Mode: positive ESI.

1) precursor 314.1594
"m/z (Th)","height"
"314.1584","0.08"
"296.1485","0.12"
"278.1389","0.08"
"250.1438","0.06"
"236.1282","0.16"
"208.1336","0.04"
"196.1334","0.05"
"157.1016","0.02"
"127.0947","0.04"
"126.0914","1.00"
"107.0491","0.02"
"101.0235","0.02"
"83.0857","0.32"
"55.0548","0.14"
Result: Assigned ions: 296.1485 C15H22NO5+, 278.1389 C15H20NO4+, 236.1282 C13H18NO3+, 126.0914 C7H12NO+, 83.0857 C6H11+, 55.0548 C4H7+. Composition C15H24NO6+; not identified further. tR 199 s.

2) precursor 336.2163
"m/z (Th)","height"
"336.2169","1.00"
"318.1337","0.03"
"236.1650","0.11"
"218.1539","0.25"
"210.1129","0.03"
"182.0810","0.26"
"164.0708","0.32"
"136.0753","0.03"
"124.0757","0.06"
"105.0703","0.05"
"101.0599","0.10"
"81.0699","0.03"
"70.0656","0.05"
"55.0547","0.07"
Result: Main product ions: 236.1650 C14H22NO2+, 218.1539 C14H20NO+, 182.0810 C9H12NO3+, 164.0708 C9H10NO2+. Composition C19H30NO4+; not identified further. tR 200 s.

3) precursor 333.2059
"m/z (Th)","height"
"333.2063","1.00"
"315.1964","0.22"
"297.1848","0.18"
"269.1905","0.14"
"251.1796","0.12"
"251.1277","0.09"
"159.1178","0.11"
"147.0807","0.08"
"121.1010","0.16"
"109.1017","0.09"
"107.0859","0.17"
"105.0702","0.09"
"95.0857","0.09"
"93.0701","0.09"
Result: Assigned ions: 315.1964 C20H27O3+, 297.1848 C20H25O2+. Precursor ion composition C20H29O4+; no structure assigned. tR 200 s.

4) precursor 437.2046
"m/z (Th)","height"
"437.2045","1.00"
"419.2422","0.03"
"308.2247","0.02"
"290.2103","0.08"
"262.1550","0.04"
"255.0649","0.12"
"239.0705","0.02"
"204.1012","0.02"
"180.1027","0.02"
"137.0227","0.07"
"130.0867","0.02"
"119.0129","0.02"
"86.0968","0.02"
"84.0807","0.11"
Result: Likely formula C23H30N2O5 ([M+Na]+, ion C23H30N2NaO5+). Likely class: Phenols. This ion alone may not settle the call. tR 200 s.

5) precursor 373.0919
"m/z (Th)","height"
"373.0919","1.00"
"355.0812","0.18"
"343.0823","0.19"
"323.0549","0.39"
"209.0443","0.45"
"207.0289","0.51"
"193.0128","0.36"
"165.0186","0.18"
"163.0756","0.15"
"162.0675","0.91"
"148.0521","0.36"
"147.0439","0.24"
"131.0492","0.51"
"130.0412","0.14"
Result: Peaks explained: 323.0549 C18H11O6+, 209.0443 C10H9O5+, 207.0289 C10H7O5+, 131.0492 C9H7O+. Likely formula C19H16O8 ([M+H]+, ion C19H17O8+). Likely class: Coumarinolignans. tR 204 s.
Candidates for C19H16O8 [M+H]+, with the chance of each: COc1c2c(cc3ccc(=O)oc13)OC(c1ccc(O)c(O)c1)C(CO)O2 (0.10); COc1cc2ccc(=O)oc2c2c1OC(c1ccc(O)c(O)c1)C(CO)O2 (in silico) (0.03); other (0.87)

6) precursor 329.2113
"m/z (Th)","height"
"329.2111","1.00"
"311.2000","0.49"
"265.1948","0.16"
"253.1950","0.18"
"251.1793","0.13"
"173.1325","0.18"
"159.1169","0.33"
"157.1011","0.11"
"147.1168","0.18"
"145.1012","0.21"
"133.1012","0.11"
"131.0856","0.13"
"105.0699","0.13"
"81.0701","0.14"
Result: Peaks explained: 311.2000 C21H27O2+, 159.1169 C12H15+, 145.1012 C11H13+. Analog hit: Gitoxigenin | CC12CCC(O)CC1CCC1C2CCC2(C)C(C3=CC(=O)OC3)C(O)CC12O | [M+H-H2O]+ | delta -44.0262 | -C2H4O. That gives C21H29O3+. The formula is firmer than the structure. tR 204 s.

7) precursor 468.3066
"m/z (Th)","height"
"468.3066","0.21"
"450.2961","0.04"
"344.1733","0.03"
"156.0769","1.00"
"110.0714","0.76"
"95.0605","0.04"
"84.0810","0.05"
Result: Peaks explained: 156.0769 C6H10N3O2+, 110.0714 C5H8N3+, 84.0810 C5H10N+. Likely formula C24H41N3O6 ([M+H]+, ion C24H42N3O6+). tR 206 s.

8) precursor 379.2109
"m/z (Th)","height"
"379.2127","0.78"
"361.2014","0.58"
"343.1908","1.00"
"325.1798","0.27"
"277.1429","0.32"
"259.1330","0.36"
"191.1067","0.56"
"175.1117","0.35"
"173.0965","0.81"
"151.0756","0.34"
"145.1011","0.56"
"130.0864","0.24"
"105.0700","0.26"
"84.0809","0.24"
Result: Fragments: 361.2014 C21H29O5+, 343.1908 C21H27O4+, 173.0965 C12H13O+. Precursor ion composition C21H31O6+; no structure assigned. tR 206 s.

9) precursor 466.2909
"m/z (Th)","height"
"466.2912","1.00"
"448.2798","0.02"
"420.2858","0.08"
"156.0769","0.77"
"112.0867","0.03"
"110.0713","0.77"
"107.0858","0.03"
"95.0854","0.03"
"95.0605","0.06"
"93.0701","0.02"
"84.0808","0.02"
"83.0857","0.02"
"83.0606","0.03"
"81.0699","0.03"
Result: Ion formula probably C24H40N3O6+. Likely class: Carboxylic acids and derivatives. tR 209 s.

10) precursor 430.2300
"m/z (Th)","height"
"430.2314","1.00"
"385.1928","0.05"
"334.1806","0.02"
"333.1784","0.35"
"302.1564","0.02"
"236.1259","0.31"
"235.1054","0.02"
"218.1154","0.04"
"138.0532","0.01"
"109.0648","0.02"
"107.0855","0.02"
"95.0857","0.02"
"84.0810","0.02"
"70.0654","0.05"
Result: Assigned ions: 333.1784 C16H26N2NaO4+, 236.1259 C11H19NNaO3+. Likely formula C21H33N3O5 ([M+Na]+, ion C21H33N3NaO5+). tR 210 s.

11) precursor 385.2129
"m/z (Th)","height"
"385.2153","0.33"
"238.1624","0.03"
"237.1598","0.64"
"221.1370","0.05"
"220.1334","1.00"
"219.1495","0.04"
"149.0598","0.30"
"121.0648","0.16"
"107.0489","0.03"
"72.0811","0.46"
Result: Fragments: 237.1598 C13H21N2O2+, 220.1334 C13H18NO2+, 219.1495 C13H19N2O+, 149.0598 C9H9O2+, 121.0648 C8H9O+, 72.0811 C4H10N+. Composition C22H29N2O4+; not identified further. tR 210 s.

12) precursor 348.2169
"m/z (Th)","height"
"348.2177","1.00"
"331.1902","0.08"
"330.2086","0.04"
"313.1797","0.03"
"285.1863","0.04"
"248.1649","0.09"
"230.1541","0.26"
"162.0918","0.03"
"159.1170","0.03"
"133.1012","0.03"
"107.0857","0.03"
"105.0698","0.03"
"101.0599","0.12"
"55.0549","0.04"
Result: Main product ions: 331.1902 C20H27O4+, 313.1797 C20H25O3+, 248.1649 C15H22NO2+, 230.1541 C15H20NO+, 101.0599 C5H9O2+, 55.0549 C4H7+. Composition C20H30NO4+; not identified further. tR 212 s.

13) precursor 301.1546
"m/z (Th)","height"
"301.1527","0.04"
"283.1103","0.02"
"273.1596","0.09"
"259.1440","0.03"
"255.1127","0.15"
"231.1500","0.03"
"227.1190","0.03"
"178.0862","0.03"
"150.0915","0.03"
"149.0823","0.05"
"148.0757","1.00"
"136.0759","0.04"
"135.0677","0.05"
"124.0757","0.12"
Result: Main product ions: 255.1127 C15H15N2O2+, 148.0757 C9H10NO+, 124.0757 C7H10NO+. Composition C17H21N2O3+; not identified further. tR 218 s.

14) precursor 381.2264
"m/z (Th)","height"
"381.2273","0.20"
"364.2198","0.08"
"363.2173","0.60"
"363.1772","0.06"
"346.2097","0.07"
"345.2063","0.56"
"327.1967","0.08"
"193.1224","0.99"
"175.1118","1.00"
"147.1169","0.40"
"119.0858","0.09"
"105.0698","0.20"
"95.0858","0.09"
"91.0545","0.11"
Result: Fragments: 193.1224 C12H17O2+, 175.1118 C12H15O+. Composition C21H33O6+; not identified further. tR 219 s.

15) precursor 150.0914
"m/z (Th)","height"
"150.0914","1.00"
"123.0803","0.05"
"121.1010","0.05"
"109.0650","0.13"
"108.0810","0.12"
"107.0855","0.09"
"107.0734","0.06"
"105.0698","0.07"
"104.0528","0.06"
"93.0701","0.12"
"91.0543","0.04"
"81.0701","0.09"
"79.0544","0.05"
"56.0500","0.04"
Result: Fragment formulas: 109.0650 C7H9O+, 108.0810 C7H10N+, 93.0701 C7H9+. Composition C9H12NO+; not identified further. tR 220 s.

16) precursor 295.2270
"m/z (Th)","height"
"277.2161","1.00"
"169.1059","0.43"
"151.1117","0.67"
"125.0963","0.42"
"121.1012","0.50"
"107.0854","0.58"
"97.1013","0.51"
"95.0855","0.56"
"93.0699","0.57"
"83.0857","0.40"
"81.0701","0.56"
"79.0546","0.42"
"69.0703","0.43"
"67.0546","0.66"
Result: Likely formula C18H30O3 ([M+H]+, ion C18H31O3+). Likely class: Fatty Acyls. tR 221 s.

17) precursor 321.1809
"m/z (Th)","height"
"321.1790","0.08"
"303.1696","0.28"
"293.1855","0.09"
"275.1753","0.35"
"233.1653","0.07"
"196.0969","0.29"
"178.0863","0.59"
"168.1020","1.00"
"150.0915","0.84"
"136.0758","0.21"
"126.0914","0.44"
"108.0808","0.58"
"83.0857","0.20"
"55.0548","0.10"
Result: Fragments: 168.1020 C9H14NO2+, 150.0915 C9H12NO+. Likely formula C17H24N2O4 ([M+H]+, ion C17H25N2O4+). tR 221 s.

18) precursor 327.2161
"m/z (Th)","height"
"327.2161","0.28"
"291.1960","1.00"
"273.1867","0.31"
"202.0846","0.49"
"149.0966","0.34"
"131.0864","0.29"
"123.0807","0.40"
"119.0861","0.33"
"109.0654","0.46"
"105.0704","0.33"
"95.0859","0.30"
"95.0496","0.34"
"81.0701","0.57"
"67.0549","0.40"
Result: Fragments: 291.1960 C18H27O3+, 81.0701 C6H9+. Composition C18H31O5+; not identified further. tR 223 s.

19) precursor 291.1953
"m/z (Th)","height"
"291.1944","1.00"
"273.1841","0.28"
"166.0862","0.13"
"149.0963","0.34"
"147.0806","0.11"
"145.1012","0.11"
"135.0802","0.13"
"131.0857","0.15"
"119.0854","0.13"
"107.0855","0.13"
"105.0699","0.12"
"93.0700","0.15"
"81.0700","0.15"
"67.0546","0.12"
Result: Main product ions: 273.1841 C18H25O2+, 149.0963 C10H13O+. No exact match. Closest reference: 8-[3-oxo-2-[(E)-pent-2-enyl]cyclopenten-1-yl]octanoic acid, CCC=CCC1=C(CCCCCCCC(=O)O)CCC1=O ([M+H]+ 293.2111), shifted by -2.0157 (-H2). That gives C18H26O3 ([M+H]+). Treat the relationship as a lead only. Co-elutes with scan 18, which gives this ion as a fragment: possibly formed in the source. tR 223 s.

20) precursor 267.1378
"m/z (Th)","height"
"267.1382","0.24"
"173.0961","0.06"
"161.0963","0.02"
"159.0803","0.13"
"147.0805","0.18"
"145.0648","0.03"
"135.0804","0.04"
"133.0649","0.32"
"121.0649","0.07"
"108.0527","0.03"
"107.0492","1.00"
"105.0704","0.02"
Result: Assigned ions: 147.0805 C10H11O+, 133.0649 C9H9O+, 107.0492 C7H7O+. Composition C18H19O2+; not identified further. tR 223 s.

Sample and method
Species: Mus musculus
Mass spectrometer: Q Exactive
Study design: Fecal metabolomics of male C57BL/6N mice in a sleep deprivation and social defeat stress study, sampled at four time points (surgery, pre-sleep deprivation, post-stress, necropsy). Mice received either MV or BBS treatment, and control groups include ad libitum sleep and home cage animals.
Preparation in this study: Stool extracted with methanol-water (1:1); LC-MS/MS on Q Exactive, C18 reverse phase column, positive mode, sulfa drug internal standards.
Run details: latitude and longitude as deposited: 42.06 N, 87.67 W; sleep: ad libitum; strain: C57BL/6N; time: surgery; extract: methanol-water (1:1); treatment: BBS (control); material: stool; method: C18 reverse phase, positive mode, Q Exactive
Study: ONR Primary - Stool
MassIVE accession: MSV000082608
